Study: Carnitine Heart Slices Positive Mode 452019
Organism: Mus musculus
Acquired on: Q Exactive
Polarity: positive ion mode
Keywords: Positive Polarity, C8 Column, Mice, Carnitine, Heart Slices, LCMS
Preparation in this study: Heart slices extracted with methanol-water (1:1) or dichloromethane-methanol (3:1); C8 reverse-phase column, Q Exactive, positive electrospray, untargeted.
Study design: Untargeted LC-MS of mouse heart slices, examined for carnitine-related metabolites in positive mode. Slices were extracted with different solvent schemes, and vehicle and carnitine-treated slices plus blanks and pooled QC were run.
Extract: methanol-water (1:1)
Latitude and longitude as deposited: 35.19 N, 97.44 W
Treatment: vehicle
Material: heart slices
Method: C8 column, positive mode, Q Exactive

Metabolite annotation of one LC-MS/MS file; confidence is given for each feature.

Spectrum(Spectrum=1, SelectedIonMz=175.0977, PrecursorCharge="1+", RtS=247, peaks=[(82.0531, 43), (93.0452, 45, "C5H5N2+ (loss of C4H6N2)"), (95.0607, 38, "C5H7N2+ (loss of C4H4N2)"), (111.0555, 25), (134.0714, 100, "C7H8N3+ (loss of C2H3N)"), (135.0668, 50, "C6H7N4+ (loss of C3H4)"), (135.0792, 83, "C7H9N3+•"), (136.0744, 35, "C6H8N4+•"), (148.0868, 24, "C8H10N3+ (loss of HCN)"), (175.0979, 97, "precursor")])
-> The ion is C9H11N4+. Estimated probability 0.96.

Spectrum(Spectrum=2, SelectedIonMz=728.5582, PrecursorCharge="1+", RtS=251, peaks=[(55.0550, 28, "C4H7+"), (67.0549, 48, "C5H7+"), (69.0705, 34, "C5H9+"), (81.0704, 48, "C6H9+"), (86.0969, 34, "C5H12N+"), (93.0703, 24, "C7H9+"), (95.0859, 37, "C7H11+"), (124.9999, 24, "C2H6O4P+"), (184.0732, 100), (337.2734, 71, "C21H37O3+")])
-> The ion is C41H79NO7P+. Likely class: Glycerophospholipids. Estimated probability 0.94.

Spectrum(Spectrum=3, SelectedIonMz=862.6298, PrecursorCharge="1+", RtS=252, peaks=[(60.0815, 5, "C3H10N+"), (71.0735, 3), (86.0969, 31, "C5H12N+"), (98.9845, 3), (104.1073, 3), (124.9999, 22, "C2H6O4P+"), (184.0733, 100), (185.0768, 5)])
-> [M+H]+ of PC 42:6, C50H88NO8P (rule-based lipid annotation).

Spectrum(Spectrum=4, SelectedIonMz=720.5887, PrecursorCharge="1+", RtS=253, peaks=[(60.0815, 5, "C3H10N+"), (71.0736, 3), (86.0969, 27, "C5H12N+"), (98.9846, 3), (104.1073, 2), (124.9999, 19, "C2H6O4P+"), (184.0733, 100), (185.0769, 5)])
-> Level 3: PC O-32:0 | C40H82NO7P | [M+H]+.

Spectrum(Spectrum=5, SelectedIonMz=820.6190, PrecursorCharge="1+", RtS=254, peaks=[(60.0815, 6, "C3H10N+"), (71.0735, 3), (86.0969, 30, "C5H12N+"), (98.9845, 3), (104.1073, 3), (124.9999, 21, "C2H6O4P+"), (184.0733, 100), (185.0768, 5)])
-> [M+H]+ of PC O-40:6, C48H86NO7P (rule-based lipid annotation). Sum composition; the individual chains are not resolved.

Spectrum(Spectrum=6, SelectedIonMz=580.5659, PrecursorCharge="1+", RtS=255, peaks=[(81.0704, 11, "C6H9+"), (82.0656, 33, "C5H8N+"), (86.0969, 17), (124.9999, 11), (184.0733, 53), (250.2525, 61, "C17H32N+"), (251.2559, 11), (264.2682, 100, "C18H34N+"), (265.2714, 18), (562.5544, 15)])
-> Lipid: Cer 37:1;O2 (C37H73NO3, [M+H]+).

Spectrum(Spectrum=7, SelectedIonMz=815.6993, PrecursorCharge="1+", RtS=256, peaks=[(60.0814, 6, "C3H10N+"), (71.0735, 3), (86.0969, 29, "C5H12N+"), (87.1001, 3), (98.9845, 3), (104.1073, 2), (124.9999, 21, "C2H6O4P+"), (184.0733, 100), (185.0768, 9), (186.0778, 3)])
-> Lipid: SM 42:1;O2 (C47H95N2O6P, [M+H]+).

Spectrum(Spectrum=8, SelectedIonMz=562.5550, PrecursorCharge="1+", RtS=256, peaks=[(67.0548, 9, "C5H7+"), (81.0704, 9, "C6H9+"), (82.0656, 34, "C5H8N+"), (96.0811, 8, "C6H10N+"), (250.2525, 71, "C17H32N+"), (251.2557, 11), (264.2681, 100, "C18H34N+"), (265.2715, 17), (282.2785, 10), (562.5548, 13, "precursor")])
-> Level 3: Cer 37:1;O2 | C37H73NO3 | [M+H-H2O]+. Sum composition; the individual chains are not resolved.

Spectrum(Spectrum=9, SelectedIonMz=800.6143, PrecursorCharge="1+", RtS=260, peaks=[(60.0815, 6, "C3H10N+"), (71.0735, 3), (86.0969, 31, "C5H12N+"), (98.9845, 3), (104.1073, 3), (124.9999, 22, "C2H6O4P+"), (184.0733, 100), (185.0768, 4)])
-> The ion is C45H87NO8P+. Likely class: Glycerophospholipids. Estimated probability 1.00.

Spectrum(Spectrum=10, SelectedIonMz=313.2731, PrecursorCharge="1+", RtS=260, peaks=[(57.0342, 27, "C3H5O+"), (57.0706, 62, "C4H9+"), (67.0549, 23, "C5H7+"), (69.0704, 22, "C5H9+"), (71.0862, 34, "C5H11+"), (81.0704, 34, "C6H9+"), (85.1018, 22, "C6H13+"), (91.0546, 33, "C7H7+"), (95.0857, 40, "C7H11+"), (313.2733, 100, "precursor")])
-> The ion is C19H37O3+. Likely class: Glycerolipids. Estimated probability 1.00.

Spectrum(Spectrum=11, SelectedIonMz=806.5677, PrecursorCharge="1+", RtS=261, peaks=[(60.0815, 6, "C3H10N+"), (71.0735, 3), (86.0968, 32, "C5H12N+"), (98.9845, 3), (104.1073, 2), (124.9999, 22, "C2H6O4P+"), (184.0732, 100), (185.0768, 4)])
-> Fragments are those of a phosphatidylcholine. Mass fits PC 38:6, C46H80NO8P, as [M+H]+. Sum composition; the individual chains are not resolved.

Spectrum(Spectrum=12, SelectedIonMz=156.0767, PrecursorCharge="1+", RtS=262, peaks=[(67.0549, 72, "C5H7+ (loss of CH3N3O2)"), (69.0453, 70, "C3H5N2+ (loss of C3H5NO2)"), (98.0479, 90), (110.0716, 66, "C5H8N3+ (loss of CH2O2)"), (112.0872, 91, "C5H10N3+ (loss of CO2)"), (114.0664, 100, "C4H8N3O+ (loss of C2H2O)"), (114.1030, 59), (115.9643, 80), (139.0743, 59, "C6H9N3O+•"), (154.0973, 60)])
-> The ion is C6H10N3O2+. Estimated probability 0.91.
Candidates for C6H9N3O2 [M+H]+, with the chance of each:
histidine, NC(Cc1c[nH]cn1)C(=O)O, p=13%
something else, p=87%
